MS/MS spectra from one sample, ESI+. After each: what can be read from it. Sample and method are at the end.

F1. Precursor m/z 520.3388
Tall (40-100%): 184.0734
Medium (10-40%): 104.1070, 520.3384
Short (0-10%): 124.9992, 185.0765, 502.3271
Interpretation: lysophosphatidylcholine; LPC 18:2; C26H50NO7P; [M+H]+. Observed at 8.8 min.
Peaks: 104.1070 C5H14NO+; 124.9992 C2H6O4P+; 184.0734 C5H15NO4P+; 520.3384 C26H51NO7P+ precursor

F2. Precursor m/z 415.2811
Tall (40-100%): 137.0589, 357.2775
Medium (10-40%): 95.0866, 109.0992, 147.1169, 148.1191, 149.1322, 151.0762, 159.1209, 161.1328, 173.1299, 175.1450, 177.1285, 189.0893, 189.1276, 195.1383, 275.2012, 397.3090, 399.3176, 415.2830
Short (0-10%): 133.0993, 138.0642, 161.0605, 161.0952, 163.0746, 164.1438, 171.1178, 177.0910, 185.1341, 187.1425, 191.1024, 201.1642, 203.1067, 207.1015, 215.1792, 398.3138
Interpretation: The ion is C24H40NaO4+. Class: Steroids and steroid derivatives. Observed at 8.4 min.
Possible structures for C24H40O4 [M+Na]+ (probability): Deoxycholic acid, CC(CCC(=O)O)C1CCC2C3CCC4CC(O)CCC4(C)C3CC(O)C12C 0.10; ChenoDeoxyCholic acid, CC(CCC(=O)O)C1CCC2C3C(O)CC4CC(O)CCC4(C)C3CCC12C 0.06; Hyodeoxycholic acid, CC(CCC(=O)O)C1CCC2C3CC(O)C4CC(O)CCC4(C)C3CCC12C 0.05; other 0.79
Peaks: 137.0589 C8H9O2+; 147.1169 C11H15+; 149.1322 C11H17+; 161.0952 C11H13O+; 161.1328 C12H17+; 163.0746 C10H11O2+; 177.0910 C11H13O2+; 189.1276 C13H17O+; 195.1383 C12H19O2+; 201.1642 C15H21+; 203.1067 C13H15O2+; 207.1015 C12H15O3+; 215.1792 C16H23+; 275.2012 C18H27O2+; 415.2830 C24H40NaO4+ precursor

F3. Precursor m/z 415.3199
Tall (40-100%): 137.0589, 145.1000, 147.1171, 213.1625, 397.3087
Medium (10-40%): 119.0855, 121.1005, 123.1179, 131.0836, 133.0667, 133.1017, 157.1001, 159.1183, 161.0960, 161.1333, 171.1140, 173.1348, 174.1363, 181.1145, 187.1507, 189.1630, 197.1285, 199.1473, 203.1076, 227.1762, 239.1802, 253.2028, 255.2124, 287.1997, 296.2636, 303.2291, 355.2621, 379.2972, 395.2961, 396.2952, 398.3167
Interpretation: The ion is C27H43O3+. Class: Steroids and steroid derivatives. Observed at 8.5 min.
Peaks: 119.0855 C9H11+; 121.1005 C9H13+; 133.1017 C10H13+; 137.0589 C8H9O2+; 145.1000 C11H13+; 147.1171 C11H15+; 157.1001 C12H13+; 161.0960 C11H13O+; 189.1630 C14H21+; 199.1473 C15H19+; 213.1625 C16H21+; 239.1802 C18H23+; 287.1997 C19H27O2+; 355.2621 C24H35O2+; 379.2972 C27H39O+; 397.3087 C27H41O2+; 398.3167 C27H42O2+•

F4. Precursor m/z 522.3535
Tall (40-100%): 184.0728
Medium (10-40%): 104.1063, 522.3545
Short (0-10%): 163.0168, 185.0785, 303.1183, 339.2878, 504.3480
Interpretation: Lipid: LPC 18:1 (C26H52NO7P, [M+H]+). The chain is known only by its carbons and double bonds. Observed at 9.4 min.
Peaks: 104.1063 C5H14NO+; 184.0728 C5H15NO4P+; 339.2878 C21H39O3+; 522.3545 C26H53NO7P+ precursor

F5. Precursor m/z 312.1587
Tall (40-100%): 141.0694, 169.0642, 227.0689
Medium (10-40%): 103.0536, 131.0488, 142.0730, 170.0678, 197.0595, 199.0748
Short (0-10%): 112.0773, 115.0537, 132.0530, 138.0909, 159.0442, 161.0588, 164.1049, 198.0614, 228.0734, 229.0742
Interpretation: The ion is C19H22NO3+. Class: Benzodioxoles. Observed at 8.4 min.
Peaks: 103.0536 C8H7+; 115.0537 C9H7+; 131.0488 C9H7O+; 138.0909 C8H12NO+; 141.0694 C11H9+; 159.0442 C10H7O2+; 161.0588 C10H9O2+; 169.0642 C12H9O+; 197.0595 C13H9O2+; 199.0748 C13H11O2+; 227.0689 C14H11O3+

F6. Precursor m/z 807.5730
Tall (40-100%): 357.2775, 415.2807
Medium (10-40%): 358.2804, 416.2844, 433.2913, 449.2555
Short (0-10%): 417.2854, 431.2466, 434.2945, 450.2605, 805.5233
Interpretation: The ion is C48H80NaO8+. Observed at 8.3 min.
Peaks: 415.2807 C24H40NaO4+; 433.2913 C24H42NaO5+

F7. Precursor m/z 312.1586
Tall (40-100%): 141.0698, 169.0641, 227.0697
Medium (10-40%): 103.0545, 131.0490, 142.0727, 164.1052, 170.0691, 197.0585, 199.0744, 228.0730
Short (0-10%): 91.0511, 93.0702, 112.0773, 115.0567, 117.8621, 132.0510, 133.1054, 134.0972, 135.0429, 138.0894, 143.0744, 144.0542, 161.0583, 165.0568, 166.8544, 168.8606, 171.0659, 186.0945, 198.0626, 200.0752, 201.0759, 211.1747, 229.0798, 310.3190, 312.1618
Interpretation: The ion is C19H22NO3+. Observed at 8.4 min.
Peaks: 103.0545 C8H7+; 131.0490 C9H7O+; 135.0429 C8H7O2+; 141.0698 C11H9+; 169.0641 C12H9O+; 197.0585 C13H9O2+; 199.0744 C13H11O2+; 227.0697 C14H11O3+; 312.1618 C19H22NO3+ precursor

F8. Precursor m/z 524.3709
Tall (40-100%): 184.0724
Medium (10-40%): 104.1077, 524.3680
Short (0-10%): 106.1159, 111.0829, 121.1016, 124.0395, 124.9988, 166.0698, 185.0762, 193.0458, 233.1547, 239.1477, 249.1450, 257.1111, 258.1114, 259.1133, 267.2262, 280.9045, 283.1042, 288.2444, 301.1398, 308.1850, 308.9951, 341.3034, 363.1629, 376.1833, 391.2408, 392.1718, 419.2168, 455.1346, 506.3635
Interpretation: LPC 18:0, C26H54NO7P, [M+H]+; lysophosphatidylcholine by its class-specific fragments. Observed at 10.1 min.
Peaks: 104.1077 C5H14NO+; 121.1016 C9H13+; 124.9988 C2H6O4P+; 184.0724 C5H15NO4P+; 301.1398 C11H26O7P+; 341.3034 C21H41O3+; 524.3680 C26H55NO7P+ precursor

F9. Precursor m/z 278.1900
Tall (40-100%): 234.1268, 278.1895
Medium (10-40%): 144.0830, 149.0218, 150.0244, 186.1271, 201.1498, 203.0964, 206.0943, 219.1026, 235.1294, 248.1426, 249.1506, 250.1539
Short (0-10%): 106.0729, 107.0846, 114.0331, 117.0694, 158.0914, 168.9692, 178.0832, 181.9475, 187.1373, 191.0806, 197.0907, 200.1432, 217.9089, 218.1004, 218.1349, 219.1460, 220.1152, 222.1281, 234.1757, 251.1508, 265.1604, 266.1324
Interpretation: The ion is C20H24N+. Observed at 14.3 min.
Peaks: 107.0846 C8H11+; 117.0694 C9H9+; 186.1271 C13H16N+; 200.1432 C14H18N+; 201.1498 C14H19N+•; 222.1281 C16H16N+; 234.1268 C17H16N+; 248.1426 C18H18N+; 249.1506 C18H19N+•; 278.1895 C20H24N+ precursor

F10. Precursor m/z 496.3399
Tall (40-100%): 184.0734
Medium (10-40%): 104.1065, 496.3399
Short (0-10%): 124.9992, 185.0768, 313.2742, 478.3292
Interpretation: Fragments are those of a lysophosphatidylcholine. Mass fits LPC 16:0, C24H50NO7P, as [M+H]+. Branching and the place of the chain on the backbone are not determined. Observed at 9.1 min.
Peaks: 104.1065 C5H14NO+; 124.9992 C2H6O4P+; 184.0734 C5H15NO4P+; 313.2742 C19H37O3+; 478.3292 C24H49NO6P+; 496.3399 C24H51NO7P+ precursor

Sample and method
The study covers: Homo sapiens, Rattus norvegicus
Instrument: maXis
Preparation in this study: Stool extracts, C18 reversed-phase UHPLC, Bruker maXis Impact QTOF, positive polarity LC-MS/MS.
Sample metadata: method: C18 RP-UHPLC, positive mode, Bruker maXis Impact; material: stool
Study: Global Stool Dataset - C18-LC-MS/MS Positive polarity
